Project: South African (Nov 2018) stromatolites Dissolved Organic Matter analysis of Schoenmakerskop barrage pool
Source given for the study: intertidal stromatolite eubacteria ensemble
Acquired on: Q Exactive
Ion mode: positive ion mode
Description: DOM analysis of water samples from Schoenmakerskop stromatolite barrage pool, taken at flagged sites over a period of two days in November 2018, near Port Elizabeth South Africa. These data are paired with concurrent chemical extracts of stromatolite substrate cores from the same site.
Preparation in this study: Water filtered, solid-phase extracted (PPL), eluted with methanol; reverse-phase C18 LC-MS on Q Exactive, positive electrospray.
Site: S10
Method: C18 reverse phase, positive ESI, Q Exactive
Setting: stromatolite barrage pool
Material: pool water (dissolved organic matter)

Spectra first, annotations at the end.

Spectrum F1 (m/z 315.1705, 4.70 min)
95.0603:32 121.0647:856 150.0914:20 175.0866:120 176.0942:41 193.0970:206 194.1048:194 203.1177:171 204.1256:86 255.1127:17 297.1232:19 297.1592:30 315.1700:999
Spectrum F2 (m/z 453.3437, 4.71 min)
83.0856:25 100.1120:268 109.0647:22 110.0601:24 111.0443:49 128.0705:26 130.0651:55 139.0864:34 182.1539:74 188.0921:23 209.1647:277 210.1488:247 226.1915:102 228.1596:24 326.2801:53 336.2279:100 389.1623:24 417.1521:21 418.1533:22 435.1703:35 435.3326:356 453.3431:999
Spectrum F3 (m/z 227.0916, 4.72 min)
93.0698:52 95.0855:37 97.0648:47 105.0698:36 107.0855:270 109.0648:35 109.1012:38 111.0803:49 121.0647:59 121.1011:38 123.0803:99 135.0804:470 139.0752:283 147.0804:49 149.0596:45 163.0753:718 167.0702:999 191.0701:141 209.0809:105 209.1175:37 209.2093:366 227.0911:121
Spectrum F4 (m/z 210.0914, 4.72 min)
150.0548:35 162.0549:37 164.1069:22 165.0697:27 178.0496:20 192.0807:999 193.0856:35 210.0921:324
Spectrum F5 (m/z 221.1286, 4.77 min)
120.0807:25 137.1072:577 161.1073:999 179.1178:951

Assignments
F1 (315.1705): C18H23N2O3+; most likely C18H22N2O3 as [M+H]+. No structure assigned.
Fragment ions: m/z 121.0647 C8H9O+ | m/z 175.0866 C10H11N2O+ | m/z 193.0970 C10H13N2O2+ | m/z 194.1048 C10H14N2O2+• | m/z 203.1177 C12H15N2O+ | m/z 204.1256 C12H16N2O+• | m/z 315.1700 C18H23N2O3+ (precursor)
F2 (453.3437): The ion is C24H45N4O4+.
Fragment ions: m/z 83.0856 C6H11+ | m/z 100.1120 C6H14N+ | m/z 109.0647 C7H9O+ | m/z 110.0601 C6H8NO+ | m/z 111.0443 C6H7O2+ | m/z 128.0705 C6H10NO2+ | m/z 130.0651 C9H8N+ | m/z 139.0864 C7H11N2O+ | m/z 182.1539 C11H20NO+ | m/z 188.0921 C8H14NO4+ | m/z 209.1647 C12H21N2O+ | m/z 210.1488 C12H20NO2+ | m/z 226.1915 C12H24N3O+ | m/z 228.1596 C12H22NO3+ | m/z 326.2801 C18H36N3O2+ | m/z 336.2279 C18H30N3O3+ | m/z 435.3326 C24H43N4O3+ | m/z 453.3431 C24H45N4O4+ (precursor)
F3 (227.0916): C11H15O5+; most likely C11H14O5 as [M+H]+. No structure assigned.
Candidates for C11H14O5 [M+H]+, with the chance of each: O=C1CC2CCCC3CC4OOC23C(O1)O4 (0.28) | 3-(3-methylfuran-2,5-diyl)-dipropionic acid, Cc1cc(CCC(=O)O)oc1CCC(=O)O (0.04) | something else (0.68)
Fragment ions: m/z 93.0698 C7H9+ | m/z 97.0648 C6H9O+ | m/z 107.0855 C8H11+ | m/z 111.0803 C7H11O+ | m/z 121.0647 C8H9O+ | m/z 123.0803 C8H11O+ | m/z 135.0804 C9H11O+ | m/z 139.0752 C8H11O2+ | m/z 147.0804 C10H11O+ | m/z 149.0596 C9H9O2+ | m/z 163.0753 C10H11O2+ | m/z 167.0702 C9H11O3+ | m/z 191.0701 C11H11O3+ | m/z 209.0809 C11H13O4+ | m/z 227.0911 C11H15O5+ (precursor)
F4 (210.0914): C14H12NO+; most likely C14H11NO as [M+H]+. No structure assigned.
Candidates for C14H11NO [M+H]+, with the chance of each: N-hydroxy-2-aminoanthracene, ONc1ccc2cc3ccccc3cc2c1 (0.21) | phenanthridin-6-ylmethanol, OCc1nc2ccccc2c2ccccc12 (0.05) | something else (0.74)
Fragment ions: m/z 192.0807 C14H10N+ | m/z 210.0921 C14H12NO+ (precursor)
F5 (221.1286): C12H17N2O2+; most likely C12H16N2O2 as [M+H]+. No structure assigned.
Candidates for C12H16N2O2 [M+H]+, with the chance of each: N-(2-acetamido-4,5-dimethylphenyl)acetamide, CC(=O)Nc1cc(C)c(C)cc1NC(C)=O (0.30) | something else (0.70)
Fragment ions: m/z 137.1072 C8H13N2+ | m/z 161.1073 C10H13N2+ | m/z 179.1178 C10H15N2O+
